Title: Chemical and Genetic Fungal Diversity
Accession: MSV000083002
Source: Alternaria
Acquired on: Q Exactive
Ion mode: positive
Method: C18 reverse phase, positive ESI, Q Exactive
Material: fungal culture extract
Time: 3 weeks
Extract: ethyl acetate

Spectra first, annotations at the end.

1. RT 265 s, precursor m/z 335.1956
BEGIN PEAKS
86.0962/16 (C5H12N+)
128.1067/18 (C7H14NO+)
134.0961/90 (C9H12N+)
135.0995/5
180.1014/100 (C10H14NO2+ (C8H13NO2 lost))
181.1048/6
END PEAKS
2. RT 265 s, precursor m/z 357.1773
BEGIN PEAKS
196.0939/100 (C8H15NNaO3+ (C10H11NO lost))
197.0974/5
202.0833/12 (C10H13NNaO2+ (C8H13NO2 lost))
357.1770/17 (C18H26N2NaO4+ precursor)
END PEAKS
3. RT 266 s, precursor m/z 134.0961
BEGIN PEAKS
79.0540/5 (C6H7+ (C3H5N lost))
91.0539/2 (C7H7+ (C2H5N lost))
93.0696/4 (C7H9+ (C2H3N lost))
105.0696/7 (C8H9+ (CH3N lost))
106.0648/2 (C7H8N+ (C2H4 lost))
106.0730/1
107.0489/2
107.0853/3 (C8H11+ (HCN lost))
117.0695/1 (C9H9+ (NH3 lost))
119.0726/17 (C8H9N+•)
120.0761/1
134.0960/100 (C9H12N+ precursor)
END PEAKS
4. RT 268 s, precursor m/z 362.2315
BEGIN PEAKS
95.0489/4 (C6H7O+)
123.0436/6 (C7H7O2+)
128.0702/6 (C6H10NO2+)
130.0648/23 (C9H8N+)
140.0702/100 (C7H10NO2+)
145.1007/6 (C11H13+)
185.0706/5
188.0700/11 (C11H10NO2+ (C10H22O2 lost))
205.0969/4
246.0575/13
270.0774/6
271.0828/5
274.0523/24
285.0204/4
316.0627/28
327.1936/7 (C21H27O3+ (H2O + NH3 lost))
344.0573/21
344.2214/11 (C21H30NO3+ (H2O lost))
362.2314/87 (C21H32NO4+ precursor)
END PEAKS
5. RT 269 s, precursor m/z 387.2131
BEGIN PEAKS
247.1660/77 (C14H24NaO2+ (C7H8O3 lost))
248.1694/7
387.2126/100 (C21H32NaO5+ precursor)
END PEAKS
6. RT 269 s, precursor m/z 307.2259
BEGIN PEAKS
67.0541/39 (C5H7+)
69.0697/20 (C5H9+)
79.0540/31 (C6H7+)
81.0696/100 (C6H9+)
91.0539/36 (C7H7+)
93.0696/58 (C7H9+)
95.0852/70 (C7H11+)
105.0696/48 (C8H9+)
107.0852/46 (C8H11+)
109.1009/28 (C8H13+ (C11H18O3 lost))
119.0852/52 (C9H11+ (C10H20O3 lost))
121.1008/59
131.0851/30 (C10H11+ (C9H20O3 lost))
133.1008/57 (C10H13+ (C9H18O3 lost))
135.1164/26 (C10H15+ (C9H16O3 lost))
145.1007/31 (C11H13+ (C8H18O3 lost))
147.1163/52 (C11H15+ (C8H16O3 lost))
149.0956/22 (C10H13O+ (C9H18O2 lost))
157.1005/20 (C12H13+ (C7H18O3 lost))
159.1163/33 (C12H15+ (C7H16O3 lost))
161.1319/30 (C12H17+ (C7H14O3 lost))
173.1319/23 (C13H17+ (C6H14O3 lost))
175.1111/21 (C12H15O+ (C7H16O2 lost))
239.1786/30 (C18H23+ (CH8O3 lost))
257.1891/25 (C18H25O+ (CH6O2 lost))
275.1995/35 (C18H27O2+ (CH4O lost))
289.2142/33
307.2244/22 (C19H31O3+ precursor)
END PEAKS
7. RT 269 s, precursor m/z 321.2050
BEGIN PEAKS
95.0488/24 (C6H7O+)
119.0852/15 (C9H11+)
121.1008/38
123.0436/51 (C7H7O2+ (C12H22O2 lost))
133.1008/13 (C10H13+ (C9H16O4 lost))
141.0542/29 (C7H9O3+ (C12H20O lost))
145.1007/35 (C11H13+ (C8H16O4 lost))
161.0956/31 (C11H13O+ (C8H16O3 lost))
163.1112/100 (C11H15O+ (C8H14O3 lost))
173.0956/11 (C12H13O+ (C7H16O3 lost))
175.1112/25 (C12H15O+ (C7H14O3 lost))
179.1061/12 (C11H15O2+ (C8H14O2 lost))
181.1217/56 (C11H17O2+ (C8H12O2 lost))
187.1112/11 (C13H15O+ (C6H14O3 lost))
225.1267/19 (C16H17O+ (C3H12O3 lost))
231.0644/32
239.1422/22 (C17H19O+ (C2H10O3 lost))
243.1372/17 (C16H19O2+ (C3H10O2 lost))
247.1685/11 (C16H23O2+ (C3H6O2 lost))
249.1267/16
253.1579/15 (C18H21O+ (CH8O3 lost))
257.1528/33 (C17H21O2+ (C2H8O2 lost))
267.1371/53
271.1685/21 (C18H23O2+ (CH6O2 lost))
277.0697/13
285.1477/69
303.0488/12
303.1582/82
END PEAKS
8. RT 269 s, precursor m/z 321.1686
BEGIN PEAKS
95.0489/26 (C6H7O+)
119.0852/13 (C9H11+)
121.1008/36
123.0436/53 (C7H7O2+ (C11H18O3 lost))
133.1008/9 (C10H13+ (C8H12O5 lost))
141.0542/28 (C7H9O3+ (C11H16O2 lost))
145.1007/33 (C11H13+ (C7H12O5 lost))
161.0956/29 (C11H13O+ (C7H12O4 lost))
163.1112/98 (C11H15O+ (C7H10O4 lost))
173.0956/7 (C12H13O+ (C6H12O4 lost))
175.1112/22 (C12H15O+ (C6H10O4 lost))
179.1061/12 (C11H15O2+ (C7H10O3 lost))
181.1217/58 (C11H17O2+ (C7H8O3 lost))
193.1217/9 (C12H17O2+ (C6H8O3 lost))
221.1326/9 (C17H17+ (CH8O5 lost))
225.1267/17 (C16H17O+ (C2H8O4 lost))
231.0645/14
239.1423/24 (C17H19O+ (CH6O4 lost))
243.1372/16 (C16H19O2+ (C2H6O3 lost))
249.1266/15 (C18H17O+ (H8O4 lost))
257.1528/32 (C17H21O2+ (CH2O2 + H2O lost))
267.1371/53 (C18H19O2+ (3 H2O lost))
271.1686/10
285.1476/72 (C18H21O3+ (2 H2O lost))
286.1510/8
303.1581/81 (C18H23O4+ (H2O lost))
304.1615/9
321.1685/100 (C18H25O5+ precursor)
END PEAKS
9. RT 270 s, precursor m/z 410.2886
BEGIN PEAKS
95.0490/8 (C6H7O+)
105.0696/7 (C8H9+)
109.1009/14 (C8H13+)
119.0852/15 (C9H11+)
121.1009/13
123.0437/16 (C7H7O2+)
126.0910/16
127.1114/6 (C8H15O+)
133.1008/7 (C10H13+)
141.0543/17 (C7H9O3+)
145.1006/10 (C11H13+)
147.1164/13 (C11H15+)
187.1477/12 (C14H19+)
189.1633/37 (C14H21+)
221.1163/16 (C13H17O3+ (C10H23NO2 lost))
240.1951/13 (C14H26NO2+ (C9H14O3 lost))
243.1376/8
249.0728/7
249.1467/7
293.1878/7
311.1996/21 (C21H27O2+ (C2H13NO3 lost))
329.2100/82 (C21H29O3+ (C2H11NO2 lost))
330.2132/12
347.2205/100 (C21H31O4+ (C2H9NO lost))
348.2237/14
351.2130/23
365.0582/8
365.2309/24 (C21H33O5+ (C2H7N lost))
END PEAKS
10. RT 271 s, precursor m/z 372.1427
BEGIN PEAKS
235.0593/6 (C12H11O5+ (C8H11NO lost))
247.0593/8 (C13H11O5+ (C7H11NO lost))
271.0832/5
272.0905/5 (C15H14NO4+ (C5H8O2 lost))
294.0753/5 (C17H12NO4+ (C3H10O2 lost))
310.1065/10 (C18H16NO4+ (C2H6O2 lost))
336.1216/21 (C20H18NO4+ (2 H2O lost))
354.1323/100 (C20H20NO5+ (H2O lost))
355.1357/13
END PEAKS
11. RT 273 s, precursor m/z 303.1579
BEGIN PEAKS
58.0652/81
95.0489/16 (C6H7O+)
113.0593/28 (C6H9O2+ (C12H14O2 lost))
119.0852/16 (C9H11+ (C9H12O4 lost))
123.0436/47 (C7H7O2+ (C11H16O2 lost))
131.0852/14 (C10H11+ (C8H12O4 lost))
132.0804/14
137.0593/13 (C8H9O2+ (C10H14O2 lost))
141.0542/14 (C7H9O3+ (C11H14O lost))
145.1008/37 (C11H13+ (C7H10O4 lost))
161.0955/44 (C11H13O+ (C7H10O3 lost))
163.1112/87 (C11H15O+ (C7H8O3 lost))
175.1112/21 (C12H15O+ (C6H8O3 lost))
187.1112/12 (C13H15O+ (C5H8O3 lost))
189.1019/57
190.1054/12
211.1475/18 (C16H19+ (C2H4O4 lost))
217.0966/21
225.1269/15 (C16H17O+ (C2H6O3 lost))
231.0645/58 (C13H11O4+ (C5H12 lost))
239.1423/16 (C17H19O+ (CH2O2 + H2O lost))
253.1579/12
257.0438/18
257.1529/22 (C17H21O2+ (CH2O2 lost))
267.1371/30 (C18H19O2+ (2 H2O lost))
271.1685/12
285.1482/45 (C18H21O3+ (H2O lost))
303.1582/100 (C18H23O4+ precursor)
END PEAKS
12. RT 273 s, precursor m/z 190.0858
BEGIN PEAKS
144.0804/7 (C10H10N+ (CH2O2 lost))
172.0751/100 (C11H10NO+ (H2O lost))
173.0787/7
190.0857/42 (C11H12NO2+ precursor)
END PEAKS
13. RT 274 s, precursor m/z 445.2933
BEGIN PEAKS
86.0961/6
121.0644/4 (C8H9O+)
123.0800/7 (C8H11O+)
132.1015/5
145.1008/5 (C11H13+)
201.1631/4 (C15H21+)
203.1424/8 (C14H19O+)
219.1737/7 (C15H23O+)
229.1579/4 (C16H21O+)
313.2151/26 (C21H29O2+ (C6H12O3 lost))
341.2097/6 (C22H29O3+ (C5H12O2 lost))
391.2617/18 (C27H35O2+ (3 H2O lost))
409.2722/100 (C27H37O3+ (2 H2O lost))
410.2757/17
427.0537/6
427.2825/28 (C27H39O4+ (H2O lost))
428.2867/4
445.2929/33 (C27H41O5+ precursor)
END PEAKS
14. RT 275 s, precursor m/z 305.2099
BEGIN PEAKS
81.0697/64 (C6H9+)
85.0645/33 (C5H9O+)
91.0540/29 (C7H7+)
93.0696/39 (C7H9+)
105.0696/50 (C8H9+)
117.0695/36 (C9H9+ (C10H20O3 lost))
119.0852/60 (C9H11+ (C10H18O3 lost))
131.0852/93 (C10H11+ (C9H18O3 lost))
133.1008/45 (C10H13+ (C9H16O3 lost))
145.1007/75 (C11H13+ (C8H16O3 lost))
157.1007/42 (C12H13+ (C7H16O3 lost))
159.1164/48 (C12H15+ (C7H14O3 lost))
161.1320/42 (C12H17+ (C7H12O3 lost))
171.1162/55 (C13H15+ (C6H14O3 lost))
173.1320/55 (C13H17+ (C6H12O3 lost))
181.1007/31
195.1164/26
197.1320/54
211.1476/29 (C16H19+ (C3H10O3 lost))
213.1631/58 (C16H21+ (C3H8O3 lost))
215.1424/64 (C15H19O+ (C4H10O2 lost))
231.1737/40 (C16H23O+ (C3H6O2 lost))
237.1631/75 (C18H21+ (CH8O3 lost))
247.1685/82 (C16H23O2+ (C3H6O lost))
255.1736/100 (C18H23O+ (CH6O2 lost))
273.1841/57 (C18H25O2+ (CH4O lost))
287.1994/85 (C19H27O2+ (H2O lost))
305.2096/32 (C19H29O3+ precursor)
END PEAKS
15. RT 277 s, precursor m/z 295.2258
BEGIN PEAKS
67.0541/56 (C5H7+)
69.0697/28 (C5H9+)
71.0854/54 (C5H11+)
79.0540/25 (C6H7+)
81.0696/82 (C6H9+)
83.0852/32 (C6H11+)
91.0539/20 (C7H7+)
93.0696/48 (C7H9+)
95.0852/51 (C7H11+)
99.0801/61 (C6H11O+ (C12H20O2 lost))
107.0852/41 (C8H11+ (C10H20O3 lost))
109.1009/40 (C8H13+ (C10H18O3 lost))
111.0801/32 (C7H11O+ (C11H20O2 lost))
113.0957/21 (C7H13O+ (C11H18O2 lost))
119.0851/25 (C9H11+ (C9H20O3 lost))
121.1008/42
123.1164/27 (C9H15+ (C9H16O3 lost))
133.1008/29 (C10H13+ (C8H18O3 lost))
135.1164/33 (C10H15+ (C8H16O3 lost))
147.1163/31 (C11H15+ (C7H16O3 lost))
149.1320/30 (C11H17+ (C7H14O3 lost))
151.1112/48 (C10H15O+ (C8H16O2 lost))
161.1320/24 (C12H17+ (C6H14O3 lost))
163.1111/27 (C11H15O+ (C7H16O2 lost))
165.1269/25 (C11H17O+ (C7H14O2 lost))
259.2047/22 (C18H27O+ (2 H2O lost))
277.2152/100 (C18H29O2+ (H2O lost))
295.2259/35 (C18H31O3+ precursor)
END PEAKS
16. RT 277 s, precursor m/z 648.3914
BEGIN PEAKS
58.0653/1 (C3H8N+)
70.0650/1 (C4H8N+)
100.1118/6 (C6H14N+)
184.1326/2 (C10H18NO2+)
197.0893/2 (C7H14N2NaO3+)
212.1275/3 (C11H18NO3+)
235.1414/1 (C11H20N2NaO2+)
251.1358/1 (C11H20N2NaO3+)
263.1719/1 (C13H24N2NaO2+)
264.1674/1 (C12H23N3NaO2+)
292.1633/1
319.1981/4 (C16H28N2NaO3+)
324.1882/5 (C14H27N3NaO4+)
360.2237/1
365.2028/2
376.2190/1
378.2349/6
379.2399/1
430.3019/1
437.2726/1 (C20H38N4NaO5+)
462.3044/1
474.2923/2
534.3246/11 (C25H45N5NaO6+ (C6H10O2 lost))
535.3273/2
559.3447/1 (C28H48N4NaO6+ (C3H7NO2 lost))
562.3199/2
576.3695/1 (C28H51N5NaO6+ (C3H4O2 lost))
648.3918/100 (C31H55N5NaO8+ precursor)
END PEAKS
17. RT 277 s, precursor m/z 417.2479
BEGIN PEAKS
58.0652/30 (C3H8N+)
115.0862/18 (C5H11N2O+)
134.0960/100 (C9H12N+)
143.0810/55 (C6H11N2O2+)
162.0908/4 (C10H12NO+)
210.1594/4 (C11H20N3O+)
219.1121/14 (C12H15N2O2+ (C10H18N2O2 lost))
238.1541/19 (C12H20N3O2+ (C10H13NO2 lost))
256.1644/5 (C12H22N3O3+ (C10H11NO lost))
304.1644/26 (C16H22N3O3+ (C6H11NO lost))
314.1851/5 (C18H24N3O2+ (C4H9NO2 lost))
329.1846/5 (C19H25N2O3+ (C3H8N2O lost))
417.2478/11 (C22H33N4O4+ precursor)
END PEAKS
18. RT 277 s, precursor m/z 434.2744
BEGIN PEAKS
58.0652/26 (C3H8N+)
74.0598/6 (C3H8NO+)
102.0547/8 (C4H8NO2+)
115.0862/16 (C5H11N2O+)
120.0652/8 (C4H10NO3+)
134.0960/100 (C9H12N+)
135.0993/6
143.0810/66 (C6H11N2O2+)
162.0908/6 (C10H12NO+)
170.0445/6 (C7H8NO4+)
180.1014/5 (C10H14NO2+)
199.1435/6 (C10H19N2O2+)
219.1122/17 (C12H15N2O2+)
238.1542/26 (C12H20N3O2+ (C10H16N2O2 lost))
247.1798/5 (C15H23N2O+ (C7H13N3O3 lost))
256.1639/9 (C12H22N3O3+ (C10H14N2O lost))
304.1645/45 (C16H22N3O3+ (C6H14N2O lost))
305.1674/5
314.1840/10
329.1842/11 (C19H25N2O3+ (C3H11N3O lost))
359.0397/17
370.0549/9
377.0504/8
415.2289/6
416.0610/13
416.2354/6
417.2478/71 (C22H33N4O4+ (NH3 lost))
418.2512/11
END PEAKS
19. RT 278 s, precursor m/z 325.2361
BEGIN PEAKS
57.0336/25 (C3H5O+)
67.0541/32 (C5H7+)
69.0698/25 (C5H9+)
79.0540/29 (C6H7+)
81.0697/100 (C6H9+)
91.0539/28 (C7H7+)
93.0696/50 (C7H9+)
95.0852/64 (C7H11+)
99.0438/42 (C5H7O2+)
99.0801/67 (C6H11O+)
105.0696/33 (C8H9+)
107.0852/48 (C8H11+)
109.1009/32 (C8H13+)
119.0852/54 (C9H11+)
121.1008/53
131.0699/26 (C6H11O3+ (C13H22O lost))
131.0852/29 (C10H11+ (C9H22O4 lost))
133.1008/42 (C10H13+ (C9H20O4 lost))
145.1007/34 (C11H13+ (C8H20O4 lost))
147.1163/35 (C11H15+ (C8H18O4 lost))
149.0956/25 (C10H13O+ (C9H20O3 lost))
159.1163/32 (C12H15+ (C7H18O4 lost))
161.1320/36 (C12H17+ (C7H16O4 lost))
173.1320/31 (C13H17+ (C6H16O4 lost))
185.1320/41
239.1787/38 (C18H23+ (CH10O4 lost))
257.1891/33 (C18H25O+ (CH8O3 lost))
275.1997/48 (C18H27O2+ (CH6O2 lost))
END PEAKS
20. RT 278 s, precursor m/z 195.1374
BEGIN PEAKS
55.0544/9 (C4H7+ (C8H12O2 lost))
67.0541/61 (C5H7+ (C7H12O2 lost))
69.0697/19 (C5H9+ (C7H10O2 lost))
79.0540/28 (C6H7+ (C6H12O2 lost))
81.0333/13 (C5H5O+ (C7H14O lost))
81.0696/100 (C6H9+ (C6H10O2 lost))
83.0489/11 (C5H7O+ (C7H12O lost))
83.0852/15 (C6H11+ (C6H8O2 lost))
91.0539/21 (C7H7+ (C5H12O2 lost))
93.0696/64 (C7H9+ (C5H10O2 lost))
95.0852/36 (C7H11+ (C5H8O2 lost))
97.0645/16 (C6H9O+ (C6H10O lost))
105.0696/7 (C8H9+ (C4H10O2 lost))
107.0852/33 (C8H11+ (C4H8O2 lost))
111.0801/10 (C7H11O+ (C5H8O lost))
117.0695/16 (C9H9+ (C3H10O2 lost))
121.0644/8 (C8H9O+ (C4H10O lost))
121.1008/27
131.0851/16 (C10H11+ (C2H8O2 lost))
133.1008/38 (C10H13+ (C2H6O2 lost))
135.0801/8 (C9H11O+ (C3H8O lost))
135.1164/54 (C10H15+ (C2H4O2 lost))
149.1320/41 (C11H17+ (CH2O2 lost))
151.1113/6 (C10H15O+ (C2H4O lost))
159.1163/32 (C12H15+ (2 H2O lost))
177.1268/23 (C12H17O+ (H2O lost))
178.0856/17
195.1372/43 (C12H19O2+ precursor)
END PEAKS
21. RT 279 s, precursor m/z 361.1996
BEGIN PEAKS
95.0488/46 (C6H7O+)
95.0852/35 (C7H11+)
119.0852/19 (C9H11+)
121.1008/20
123.0436/88 (C7H7O2+)
133.1008/13 (C10H13+)
141.0542/31 (C7H9O3+)
145.1007/29 (C11H13+)
147.1163/33 (C11H15+)
173.1319/17 (C13H17+ (C8H12O5 lost))
175.1113/15 (C12H15O+ (C9H14O4 lost))
175.1475/26 (C13H19+ (C8H10O5 lost))
185.1320/17 (C14H17+ (C7H12O5 lost))
201.0904/18 (C13H13O2+ (C8H16O3 lost))
201.1267/19 (C14H17O+ (C7H12O4 lost))
203.1424/53 (C14H19O+ (C7H10O4 lost))
215.1422/17 (C15H19O+ (C6H10O4 lost))
221.1163/18 (C13H17O3+ (C8H12O2 lost))
221.1522/25 (C14H21O2+ (C7H8O3 lost))
279.1732/26 (C20H23O+ (CH6O4 lost))
287.1631/13 (C18H23O3+ (C3H6O2 lost))
297.1837/52 (C20H25O2+ (CH2O2 + H2O lost))
307.1680/24 (C21H23O2+ (3 H2O lost))
315.1941/46 (C20H27O3+ (CH2O2 lost))
325.1786/68 (C21H25O3+ (2 H2O lost))
343.1889/100 (C21H27O4+ (H2O lost))
344.0573/64
361.1992/38 (C21H29O5+ precursor)
END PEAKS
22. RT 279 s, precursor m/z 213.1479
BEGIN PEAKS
55.0544/9 (C4H7+ (C8H14O3 lost))
57.0336/8 (C3H5O+ (C9H16O2 lost))
57.0700/12 (C4H9+ (C8H12O3 lost))
67.0542/72 (C5H7+ (C7H14O3 lost))
69.0698/22 (C5H9+ (C7H12O3 lost))
71.0490/7 (C4H7O+ (C8H14O2 lost))
79.0540/23 (C6H7+ (C6H14O3 lost))
81.0697/100 (C6H9+ (C6H12O3 lost))
83.0489/8 (C5H7O+ (C7H14O2 lost))
83.0853/28 (C6H11+ (C6H10O3 lost))
85.0646/9 (C5H9O+ (C7H12O2 lost))
91.0540/15 (C7H7+ (C5H14O3 lost))
93.0696/70 (C7H9+ (C5H12O3 lost))
95.0853/31 (C7H11+ (C5H10O3 lost))
97.0645/20 (C6H9O+ (C6H12O2 lost))
99.0802/7 (C6H11O+ (C6H10O2 lost))
107.0853/38 (C8H11+ (C4H10O3 lost))
111.0801/15 (C7H11O+ (C5H10O2 lost))
117.0695/13 (C9H9+ (C3H12O3 lost))
121.1009/28
131.0852/16 (C10H11+ (C2H10O3 lost))
133.1008/24 (C10H13+ (C2H8O3 lost))
135.1165/29 (C10H15+ (C2H6O3 lost))
149.1321/81 (C11H17+ (CH2O2 + H2O lost))
159.1164/37 (C12H15+ (3 H2O lost))
172.0963/24
177.1269/17 (C12H17O+ (2 H2O lost))
195.1374/19 (C12H19O2+ (H2O lost))
END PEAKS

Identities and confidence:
1 (335.1956): Likely formula C18H26N2O4 ([M+H]+, ion C18H27N2O4+). Likely class: Carboxylic acids and derivatives.
Ranked candidates for C18H26N2O4 [M+H]+: Simplicilliumtide H, CCC(C)C(NC(C)=O)C(=O)N(C)C(Cc1ccccc1)C(=O)O: 24%; CC(=O)NC(CC(C)C)C(=O)N(C)C(Cc1ccccc1)C(=O)O (in silico): 6%; none of these: 70%
2 (357.1773): Likely formula C18H26N2O4 ([M+Na]+, ion C18H26N2NaO4+). Likely class: Carboxylic acids and derivatives.
Ranked candidates for C18H26N2O4 [M+Na]+: Simplicilliumtide H, CCC(C)C(NC(C)=O)C(=O)N(C)C(Cc1ccccc1)C(=O)O: 28%; CC(=O)NC(CC(C)C)C(=O)N(C)C(Cc1ccccc1)C(=O)O (in silico): 10%; CC(NC(=O)C(C)(C)C)C(=O)N(C)C(Cc1ccccc1)C(=O)O: 6%; none of these: 56%
3 (134.0961): Composition C9H12N+; not identified further. Possibly formed in the source. Confidence 1.00.
4 (362.2315): Composition C21H32NO4+; not identified further.
5 (387.2131): Likely formula C21H32O5 ([M+Na]+, ion C21H32NaO5+).
Ranked candidates for C21H32O5 [M+Na]+: Talarolutin B, CC1CC(=O)C2=C(O1)OC1(C)CCC3C(C)(C)C(O)CC(O)C3(C)C1C2: 22%; Tricycloalternarene 6a, CC(CCC(O)C(C)(C)O)C1=CCC2(C)OC3=C(CC12)C(=O)CCC3O: 11%; Tricycloalternarene E, CC(CO)CCCC(C)C1=CCC2(C)OC3=C(CC12O)C(=O)C(O)CC3: 11%; Tricycloalternarene 6b, CC(CCC(O)C(C)(C)O)C1=CCC2(C)OC3=C(CC12)C(=O)C(O)CC3: 8%; none of these: 48%
6 (307.2259): Composition C19H31O3+; not identified further.
7 (321.2050): Composition C19H29O4+; not identified further.
8 (321.1686): Composition C18H25O5+; not identified further. Confidence 1.00.
9 (410.2886): Likely formula C23H36O5 ([M+NH4]+, ion C23H40NO5+). Likely class: Prenol lipids.
10 (372.1427): Likely formula C20H21NO6 ([M+H]+, ion C20H22NO6+). Confidence 0.96.
11 (303.1579): Composition C18H23O4+; not identified further.
12 (190.0858): Likely formula C11H11NO2 ([M+H]+, ion C11H12NO2+). Confidence 0.95.
13 (445.2933): Composition C27H41O5+; not identified further. Confidence 1.00.
14 (305.2099): Composition C19H29O3+; not identified further. Confidence 1.00.
15 (295.2258): Composition C18H31O3+; not identified further.
16 (648.3914): Likely formula C31H55N5O8 ([M+Na]+, ion C31H55N5NaO8+). Likely class: Peptidomimetics.
17 (417.2479): Likely formula C22H32N4O4 ([M+H]+, ion C22H33N4O4+). Likely class: Carboxylic acids and derivatives. Confidence 1.00.
Ranked candidates for C22H32N4O4 [M+H]+: CC(C)CC1N=C(O)C(C)N(C)C(=O)CN=C(O)C(Cc2ccccc2)N(C)C1=O: 14%; CC(C)CC1NC(=O)C(Cc2ccccc2)N(C)C(=O)CNC(=O)C(C)N(C)C1=O (in silico): 3%; none of these: 83%
18 (434.2744): Likely formula C22H32N4O4 ([M+NH4]+, ion C22H36N5O4+). Likely class: Carboxylic acids and derivatives. Confidence 0.98.
19 (325.2361): Likely formula C19H32O4 ([M+H]+, ion C19H33O4+). Confidence 0.86.
20 (195.1374): Composition C12H19O2+; not identified further. Confidence 1.00. May be an in-source fragment of 22.
21 (361.1996): Composition C21H29O5+; not identified further. Likely class: Prenol lipids. Confidence 1.00.
22 (213.1479): Composition C12H21O3+; not identified further. Confidence 1.00.
